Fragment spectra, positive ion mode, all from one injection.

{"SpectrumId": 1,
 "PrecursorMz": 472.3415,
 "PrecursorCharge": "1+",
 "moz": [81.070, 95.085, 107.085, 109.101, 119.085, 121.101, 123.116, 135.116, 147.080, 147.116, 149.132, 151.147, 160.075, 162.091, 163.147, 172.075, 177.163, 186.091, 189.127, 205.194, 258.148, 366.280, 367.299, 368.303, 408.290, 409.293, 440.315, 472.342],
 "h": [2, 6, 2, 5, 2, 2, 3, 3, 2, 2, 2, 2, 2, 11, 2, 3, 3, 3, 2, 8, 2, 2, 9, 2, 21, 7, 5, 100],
 "label": ["C6H9+", "C7H11+", "C8H11+", "C8H13+", "C9H11+", "", "", "", "C10H11O+", "C11H15+", "C11H17+", "", "C10H10NO+", "C10H12NO+", "C12H19+", "C11H10NO+", "C13H21+", "C12H12NO+", "C13H17O+", "", "C16H20NO2+", "C25H36NO+", "C26H39O+", "", "C27H38NO2+ loss of C2H8O2", "", "C28H42NO3+ loss of CH4O", "C29H46NO4+ precursor"]}
ID: Composition C29H46NO4+; not identified further. Estimated probability 0.94. Eluted at 12.9 min.

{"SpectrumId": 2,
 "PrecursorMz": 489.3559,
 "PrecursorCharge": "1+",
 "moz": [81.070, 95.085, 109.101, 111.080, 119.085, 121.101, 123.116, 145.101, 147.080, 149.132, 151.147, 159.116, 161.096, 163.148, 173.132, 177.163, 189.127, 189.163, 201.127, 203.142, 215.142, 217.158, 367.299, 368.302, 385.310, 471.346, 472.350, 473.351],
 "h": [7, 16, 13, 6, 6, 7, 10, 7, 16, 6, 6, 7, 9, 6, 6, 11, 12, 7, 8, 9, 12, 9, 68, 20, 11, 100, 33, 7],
 "label": ["C6H9+", "C7H11+", "C8H13+", "C7H11O+", "C9H11+", "", "", "C11H13+", "C10H11O+", "C11H17+", "", "C12H15+", "C11H13O+", "C12H19+", "C13H17+", "C13H21+", "C13H17O+", "C14H21+", "C14H17O+", "C14H19O+", "C15H19O+", "C15H21O+", "C26H39O+", "", "C26H41O2+", "C30H47O4+ loss of H2O", "", ""]}
ID: Tentative composition C30H49O5+. Estimated probability 0.89. Eluted at 12.7 min.

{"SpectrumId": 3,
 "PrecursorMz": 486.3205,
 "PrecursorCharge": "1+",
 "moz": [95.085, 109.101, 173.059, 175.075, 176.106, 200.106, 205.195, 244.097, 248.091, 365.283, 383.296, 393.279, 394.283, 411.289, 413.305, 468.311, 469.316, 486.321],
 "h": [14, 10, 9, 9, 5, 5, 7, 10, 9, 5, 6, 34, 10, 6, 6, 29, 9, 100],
 "label": ["C7H11+", "C8H13+", "C11H9O2+", "C11H11O2+", "C11H14NO+", "C13H14NO+", "", "C14H14NO3+", "C13H14NO4+", "C26H37O+", "C26H39O2+", "C27H37O2+ loss of C2H7NO3", "", "C27H39O3+ loss of C2H5NO2", "C27H41O3+ loss of C2H3NO2", "C29H42NO4+ loss of H2O", "", "C29H44NO5+ precursor"]}
ID: Composition C29H44NO5+; not identified further. Estimated probability 0.96. Eluted at 13.0 min.

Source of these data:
Organism: Mycale (sponge)
Material: frozen sponge tissue
Setting: Solomon Islands
Method: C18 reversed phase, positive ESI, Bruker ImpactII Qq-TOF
Extract: dichloromethane-methanol (1:1)
Project: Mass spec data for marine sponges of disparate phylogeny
